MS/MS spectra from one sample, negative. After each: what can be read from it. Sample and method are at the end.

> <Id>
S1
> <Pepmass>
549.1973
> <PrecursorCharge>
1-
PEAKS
59.0138  100 C2H3O2-, 71.0138  86 C3H3O2-, 89.0245  77 C3H5O3-,
101.0244  56 C4H5O3-, 113.0245  35 C5H5O3-, 387.1458  31 C21H23O7- (C6H10O5 lost),
119.0350  31 C4H7O4-, 85.0295  23 C4H5O2-, 161.0457  14 C6H9O5-,
137.0245  11 C7H5O3-, 73.0295  9 C3H5O2-, 121.0296  8 C7H5O2-,
119.0141  8, 95.0139  6 C5H3O2-, 83.0139  6 C4H3O2-,
72.9931  5 C2HO3-, 58.0060  5, 149.0244  5 C8H5O3-
Interpretation: Ion C27H33O12-, likely [M-H]- of C27H34O12; structure open. Confidence 0.96. Energy setting: 27.5.

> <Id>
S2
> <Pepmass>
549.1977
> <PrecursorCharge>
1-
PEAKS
372.1212  100 C20H20O7-•, 387.1451  79 C21H23O7- (C6H10O5 lost), 137.0245  29 C7H5O3-,
152.0115  23 C7H4O4-•, 178.0271  22 C9H6O4-•, 163.0401  20 C9H7O3-,
150.0323  19 C8H6O3-•, 179.0349  13 C9H7O4-, 206.0583  11 C11H10O4-•,
138.0324  11 C7H6O3-•, 123.0088  10, 124.0167  10,
371.1134  9 C20H19O7- (C7H14O5 lost), 96.9590  6, 177.0193  5 C9H5O4-,
373.1243  5, 388.1484  4, 342.1104  4
Interpretation: Ion C27H33O12-, likely [M-H]- of C27H34O12; structure open. Likely class: Lignan glycosides. Confidence 1.00. Energy setting: 27.5.
Ranked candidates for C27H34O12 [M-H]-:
Eucommin A, COc1cc(C2OCC3C(c4cc(OC)c(OC5OC(CO)C(O)C(O)C5O)c(OC)c4)OCC23)ccc1O (0.08)
COc1ccc(C2OCC3C(c4cc(O)c(OC5OC(CO)C(O)C(O)C5O)c(OC)c4)OCC23)cc1OC (in silico) (0.05)
other (0.87)

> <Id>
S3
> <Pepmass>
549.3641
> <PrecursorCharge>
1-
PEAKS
59.0138  100 C2H3O2-, 489.3430  36 C26H49O8- (C2H4O2 lost), 507.3532  17,
71.0138  14 C3H3O2-, 113.0245  10 C5H5O3-, 85.0295  8 C4H5O2-,
345.3007  7 C20H41O4-, 101.0244  7 C4H5O3-, 161.0455  5 C6H9O5-,
73.0294  4, 490.3462  3, 89.0244  3,
143.0350  2, 83.0138  2, 57.0345  2,
95.0139  2, 99.0088  2, 299.2596  1
Interpretation: Ion formula C28H53O10-; adduct and structure open. Confidence 0.99. Energy setting: 27.5.

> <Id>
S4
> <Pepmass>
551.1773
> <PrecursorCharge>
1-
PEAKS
85.0295  100 C4H5O2-, 129.0194  24 C5H5O4-, 57.0345  12 C3H5O-,
134.0375  11 C8H6O2-•, 193.0505  11 C10H9O4-, 111.0089  11 C5H3O3-,
173.0090  10 C6H5O6-, 183.1025  8 C10H15O3-, 147.0298  7 C5H7O5-,
223.0613  6 C11H11O5-, 313.1296  6 C15H21O7-, 167.0351  6 C8H7O4-,
83.0139  5 C4H3O2-, 191.0196  5 C6H7O7-, 357.1196  4 C16H21O9- (C10H10O4 lost),
251.1290  4 C14H19O4-, 175.0397  3, 71.0138  3
Interpretation: Ion C26H31O13-, likely [M-H]- of C26H32O13; structure open. Confidence 0.99. Energy setting: 27.5.

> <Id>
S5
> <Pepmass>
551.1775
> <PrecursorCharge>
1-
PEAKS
85.0295  100 C4H5O2-, 129.0195  43 C5H5O4-, 134.0375  16 C8H6O2-•,
193.0505  16 C10H9O4-, 173.0091  14 C6H5O6-, 57.0345  14 C3H5O-,
111.0088  12 C5H3O3-, 313.1290  9 C15H21O7-, 147.0300  8 C5H7O5-,
191.0197  8 C6H7O7-, 59.0138  7 C2H3O2-, 183.1025  7 C10H15O3-,
375.1295  5 C16H23O10- (C10H8O3 lost), 167.0352  5 C8H7O4-, 357.1190  5 C16H21O9- (C10H10O4 lost),
71.0139  4 C3H3O2-, 251.1285  4, 367.0678  4 C16H15O10- (C10H16O3 lost)
Interpretation: Ion C26H31O13-, likely [M-H]- of C26H32O13; structure open. Confidence 0.99. Energy setting: 27.5.

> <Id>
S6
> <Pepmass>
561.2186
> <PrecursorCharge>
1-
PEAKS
149.0455  100 C5H9O5-, 561.2191  47 precursor, 89.0244  46 C3H5O3-,
59.0138  36 C2H3O2-, 85.0295  31 C4H5O2-, 71.0138  24 C3H3O2-,
205.1233  17 C13H17O2-, 429.1760  13, 101.0244  12 C4H5O3-,
129.0195  10 C5H5O4-, 249.1129  10 C14H17O4-, 119.0350  10 C4H7O4-,
96.9601  9, 161.1334  9 C12H17-, 179.0557  8 C6H11O6-,
113.0245  8 C5H5O3-, 134.0375  8, 191.0561  8 C7H11O6-
Interpretation: Ion C25H37O14-, likely [M-H]- of C25H38O14; structure open. Confidence 0.96. Energy setting: 27.5.

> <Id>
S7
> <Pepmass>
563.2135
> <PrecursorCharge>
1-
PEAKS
519.2236  100 C27H35O10- (CO2 lost), 477.2128  53 C25H33O9- (C3H2O3 lost), 59.0139  21 C2H3O2-,
315.1605  19 C19H23O4-, 174.0322  17 C10H6O3-•, 206.0221  11 C10H6O5-•,
459.2034  8 C25H31O8- (C3H4O4 lost), 520.2271  7, 85.0295  5 C4H5O2-,
331.0460  4 C16H11O8-, 145.0296  4 C9H5O2-, 71.0139  4,
478.2155  4, 61.9882  3, 357.1711  3,
316.0218  3, 125.0246  3, 191.0561  3
Interpretation: Ion C28H35O12-, likely [M-H]- of C28H36O12; structure open. Confidence 0.98. Energy setting: 27.5.

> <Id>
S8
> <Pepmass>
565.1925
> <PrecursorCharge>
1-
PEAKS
565.1919  100 precursor, 59.0138  65 C2H3O2-, 152.0114  64 C7H4O4-•,
108.0217  54 C6H4O2-•, 505.3376  46, 109.0295  33 C6H5O2-,
153.0194  23 C7H5O4-, 315.0719  21 C13H15O9-, 71.0138  17 C3H3O2-,
85.0295  13 C4H5O2-, 101.0244  13 C4H5O3-, 113.0244  12 C5H5O3-,
523.3482  11, 361.2953  11, 89.0244  8 C3H5O3-,
73.0294  5 C3H5O2-, 61.9882  5, 161.0455  5 C6H9O5-
Interpretation: Ion C27H33O13-, likely [M-H]- of C27H34O13; structure open. Confidence 0.85. Energy setting: 27.5.

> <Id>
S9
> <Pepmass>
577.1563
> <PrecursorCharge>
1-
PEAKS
373.0929  100 C19H17O8-, 343.0459  71 C17H11O8-, 358.0698  43 C18H14O8-•,
300.0278  36 C15H8O7-•, 285.0042  24, 315.0514  16 C16H11O7-,
59.0139  12 C2H3O2-, 328.0223  10, 312.9998  6,
374.0954  6, 369.0963  6, 61.9883  6,
85.0294  5 C4H5O2-, 339.0513  4 C18H11O7-, 257.0093  4,
344.0495  4, 71.0139  4, 96.9602  3
Interpretation: Ion C27H29O14-, likely [M-H]- of C27H30O14; structure open. Confidence 0.96. Energy setting: 27.5.

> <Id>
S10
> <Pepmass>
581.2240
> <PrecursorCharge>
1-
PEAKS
581.2241  100 precursor, 59.0138  29 C2H3O2-, 419.1716  26 C22H27O8- (C6H10O5 lost),
71.0138  18 C3H3O2-, 138.0322  15 C7H6O3-•, 373.1291  13 C20H21O7-,
101.0245  12 C4H5O3-, 153.0558  11 C8H9O3-, 85.0295  11 C4H5O2-,
89.0245  11 C3H5O3-, 233.0820  9 C13H13O4-, 359.1129  8,
123.0088  7, 119.0350  6 C4H7O4-, 113.0245  6 C5H5O3-,
404.1474  6 C21H24O8-•, 371.1145  5 C20H19O7-, 358.1060  5 C19H18O7-•
Interpretation: Ion formula C28H37O13-; adduct and structure open. Confidence 1.00. Energy setting: 27.5.

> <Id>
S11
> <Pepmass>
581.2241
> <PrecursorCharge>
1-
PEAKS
581.2241  100 precursor, 59.0138  28 C2H3O2-, 419.1718  26 C22H27O8- (C6H10O5 lost),
71.0138  18 C3H3O2-, 85.0295  16 C4H5O2-, 161.0246  14 C9H5O3-,
101.0244  13 C4H5O3-, 138.0322  13 C7H6O3-•, 153.0555  11 C8H9O3-,
373.1297  11 C20H21O7-, 89.0246  10 C3H5O3-, 123.0090  9,
233.0820  8 C13H13O4-, 404.1479  8 C21H24O8-•, 359.1143  8 C19H19O7-,
371.1125  7, 521.1998  6, 113.0248  6 C5H5O3-
Interpretation: Ion formula C28H37O13-; adduct and structure open. Confidence 1.00. Energy setting: 27.5.

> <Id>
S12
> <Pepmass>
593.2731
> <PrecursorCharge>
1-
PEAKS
593.2728  100 precursor, 152.9958  94 C3H6O5P-, 78.9590  62 O3P-,
277.2171  52 C18H29O2-, 241.0118  24 C6H10O8P-, 315.0486  15 C9H16O10P-,
96.9696  13 H2O4P-, 223.0009  10 C6H8O7P-, 278.2201  3,
171.0063  2, 259.0219  2, 333.0601  1
Interpretation: Level 3: LPI 18:3 | C27H47O12P | [M-H]-. Energy setting: 27.5.

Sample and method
Organism listed for the study: Zanthoxylum armatum
MS platform: Q Exactive
Study: Reference metabolome of Zanthoxylum armatum, several tissues, redundant spectra removed
